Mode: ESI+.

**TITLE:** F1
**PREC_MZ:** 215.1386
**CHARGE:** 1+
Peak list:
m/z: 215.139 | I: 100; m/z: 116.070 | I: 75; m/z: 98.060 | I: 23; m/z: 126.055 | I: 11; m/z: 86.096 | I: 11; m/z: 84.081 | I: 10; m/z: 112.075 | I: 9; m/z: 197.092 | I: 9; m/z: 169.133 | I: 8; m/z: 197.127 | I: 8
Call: Main product ions: 126.055 C6H8NO2+, 116.070 C5H10NO2+, 98.060 C5H8NO+, 86.096 C5H12N+. C10H19N2O3+; most likely C10H18N2O3 as [M+H]+. No structure assigned. Likely class: Carboxylic acids and derivatives. Retention time: 27 s.

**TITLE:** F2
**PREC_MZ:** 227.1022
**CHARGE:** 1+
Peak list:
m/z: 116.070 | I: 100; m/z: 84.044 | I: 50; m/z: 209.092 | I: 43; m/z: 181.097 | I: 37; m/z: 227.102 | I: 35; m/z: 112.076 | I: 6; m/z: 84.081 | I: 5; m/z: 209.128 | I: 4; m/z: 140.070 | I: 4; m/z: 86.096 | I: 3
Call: Neutral losses: H2O (water) to 209.092, CH2O2 (formic acid (or H2O + CO)) to 181.097. C10H14N2O4, [M+H]+: PyroGlu-Pro or an isomer (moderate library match). C1CCC(C(=O)O)N1C(=O)C1CCC(=O)N1. (Organic acids and derivatives > Carboxylic acids and derivatives). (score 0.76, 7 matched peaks). Retention time: 33 s.

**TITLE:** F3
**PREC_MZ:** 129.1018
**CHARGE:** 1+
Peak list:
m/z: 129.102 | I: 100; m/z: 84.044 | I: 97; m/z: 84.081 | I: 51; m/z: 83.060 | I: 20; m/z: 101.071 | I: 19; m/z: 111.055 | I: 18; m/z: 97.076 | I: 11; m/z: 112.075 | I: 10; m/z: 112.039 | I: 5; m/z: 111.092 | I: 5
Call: Main product ions: 84.081 C5H10N+, 84.044 C4H6NO+, 83.060 C4H7N2+. Composition C6H13N2O+; not identified further. Retention time: 23 s.

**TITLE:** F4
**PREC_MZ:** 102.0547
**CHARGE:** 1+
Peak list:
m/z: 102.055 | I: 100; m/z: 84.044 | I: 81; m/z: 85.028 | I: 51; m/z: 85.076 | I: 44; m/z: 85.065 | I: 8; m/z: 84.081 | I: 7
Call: Main product ions: 85.028 C4H5O2+, 84.044 C4H6NO+. C4H8NO2+; most likely C4H7NO2 as [M+H]+. No structure assigned. Retention time: 22 s.
Structure candidates, most likely first: 4-aminobut-2-enoic acid, NCC=CC(=O)O as [M+H]+ (0.08) | .gamma.-Amino-.beta.-hydroxybutyric acid, NCC(O)CC(=O)O as [M+H-H2O]+ (0.06) | 2-aminocyclopropane-1-carboxylic acid, NC1CC1C(=O)O as [M+H]+ (0.04) | something else (0.82)

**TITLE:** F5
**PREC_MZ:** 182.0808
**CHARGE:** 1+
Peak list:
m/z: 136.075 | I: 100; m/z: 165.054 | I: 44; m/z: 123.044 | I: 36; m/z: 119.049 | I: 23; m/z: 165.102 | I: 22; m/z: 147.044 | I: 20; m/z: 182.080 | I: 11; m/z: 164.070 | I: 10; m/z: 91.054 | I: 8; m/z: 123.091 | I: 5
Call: Main product ions: 165.054 C9H9O3+, 136.075 C8H10NO+. Putatively Tyrosine (C9H11NO3, [M+H]+): C(N)(Cc1ccc(O)cc1)C(=O)O. Belongs to Carboxylic acids and derivatives. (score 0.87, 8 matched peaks). Retention time: 24 s.

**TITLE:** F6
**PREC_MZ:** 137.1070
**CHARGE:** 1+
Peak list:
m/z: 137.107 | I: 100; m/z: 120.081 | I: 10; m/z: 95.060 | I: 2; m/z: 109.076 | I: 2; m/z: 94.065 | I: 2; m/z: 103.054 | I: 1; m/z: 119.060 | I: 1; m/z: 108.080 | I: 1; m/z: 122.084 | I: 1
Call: Fragments: 120.081 C8H10N+, 109.076 C6H9N2+, 95.060 C5H7N2+, 94.065 C6H8N+. Composition C8H13N2+; not identified further. Retention time: 27 s.

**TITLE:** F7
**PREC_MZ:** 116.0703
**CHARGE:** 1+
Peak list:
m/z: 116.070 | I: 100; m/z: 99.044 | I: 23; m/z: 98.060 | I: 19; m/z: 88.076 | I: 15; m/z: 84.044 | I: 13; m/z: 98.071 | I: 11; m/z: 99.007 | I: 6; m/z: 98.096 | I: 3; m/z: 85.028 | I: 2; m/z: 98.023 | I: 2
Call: Peaks explained: 99.044 C5H7O2+, 98.060 C5H8NO+, 88.076 C4H10NO+, 85.028 C4H5O2+, 84.044 C4H6NO+. Composition C5H10NO2+; not identified further. Retention time: 24 s.

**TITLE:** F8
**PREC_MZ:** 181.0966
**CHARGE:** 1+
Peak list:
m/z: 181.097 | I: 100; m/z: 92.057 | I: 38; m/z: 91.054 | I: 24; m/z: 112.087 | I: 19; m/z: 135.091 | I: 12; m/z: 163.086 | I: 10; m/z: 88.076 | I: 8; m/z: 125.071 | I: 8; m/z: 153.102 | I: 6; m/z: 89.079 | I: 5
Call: Assigned ions: 163.086 C9H11N2O+, 135.091 C8H11N2+, 91.054 C7H7+. Composition C9H13N2O2+; not identified further. Retention time: 30 s.

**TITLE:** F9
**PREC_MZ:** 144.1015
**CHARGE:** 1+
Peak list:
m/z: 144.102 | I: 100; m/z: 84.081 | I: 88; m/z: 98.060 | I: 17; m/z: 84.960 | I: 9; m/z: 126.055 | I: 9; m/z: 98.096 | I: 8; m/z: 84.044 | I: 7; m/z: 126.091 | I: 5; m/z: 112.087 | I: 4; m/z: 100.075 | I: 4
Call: Fragments: 98.096 C6H12N+, 98.060 C5H8NO+, 84.081 C5H10N+. Composition C7H14NO2+; not identified further. Retention time: 22 s.

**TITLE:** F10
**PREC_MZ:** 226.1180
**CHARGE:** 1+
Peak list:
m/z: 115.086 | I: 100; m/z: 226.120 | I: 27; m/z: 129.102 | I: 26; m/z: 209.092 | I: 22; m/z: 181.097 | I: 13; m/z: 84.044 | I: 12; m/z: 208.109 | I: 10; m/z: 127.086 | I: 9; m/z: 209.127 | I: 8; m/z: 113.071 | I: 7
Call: Assigned ions: 209.092 C10H13N2O3+, 181.097 C9H13N2O2+, 129.102 C6H13N2O+, 115.086 C5H11N2O+. C10H16N3O3+; most likely C10H15N3O3 as [M+H]+. No structure assigned. Likely class: Carboxylic acids and derivatives. Retention time: 29 s.
Structure candidates for C10H15N3O3 [M+H]+, most likely first: NC(=O)C1CCCN1C(=O)C1CCC(=O)N1 (0.08) | 5-oxo-N-(2-oxopiperidin-3-yl)pyrrolidine-2-carboxamide, O=C1CCC(C(=O)NC2CCCNC2=O)N1 (0.04) | something else (0.88)

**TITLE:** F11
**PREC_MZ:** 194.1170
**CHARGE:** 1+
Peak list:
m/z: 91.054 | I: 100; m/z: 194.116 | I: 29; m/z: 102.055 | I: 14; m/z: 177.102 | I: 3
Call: Assigned ions: 102.055 C4H8NO2+, 91.054 C7H7+. Composition C11H16NO2+; not identified further. Retention time: 33 s.

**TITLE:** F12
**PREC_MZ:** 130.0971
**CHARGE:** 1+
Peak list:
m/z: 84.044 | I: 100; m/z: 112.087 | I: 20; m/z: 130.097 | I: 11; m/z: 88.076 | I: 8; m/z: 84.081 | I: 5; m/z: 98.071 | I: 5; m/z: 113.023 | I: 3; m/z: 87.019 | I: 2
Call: Main product ions: 112.087 C5H10N3+, 84.044 C4H6NO+. Composition C5H12N3O+; not identified further. Retention time: 24 s.
Structure candidates for C5H11N3O [M+H]+, most likely first: 2-hydroxypyrrolidine-1-carboximidamide, N=C(N)N1CCCC1O (0.06) | 4-guanidinobutanal, N=C(N)NCCCC=O (0.05) | something else (0.89)

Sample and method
Species: Homo sapiens
Instrument: Q Exactive
Preparation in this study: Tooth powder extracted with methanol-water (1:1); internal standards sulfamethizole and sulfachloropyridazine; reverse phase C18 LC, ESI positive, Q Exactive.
Material: tooth powder
Extract: methanol-water (1:1)
Clinical group: no disease reported
Method: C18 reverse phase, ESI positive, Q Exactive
Dataset: phase2 1000 teeth
Tags: Teeth, Stains
MassIVE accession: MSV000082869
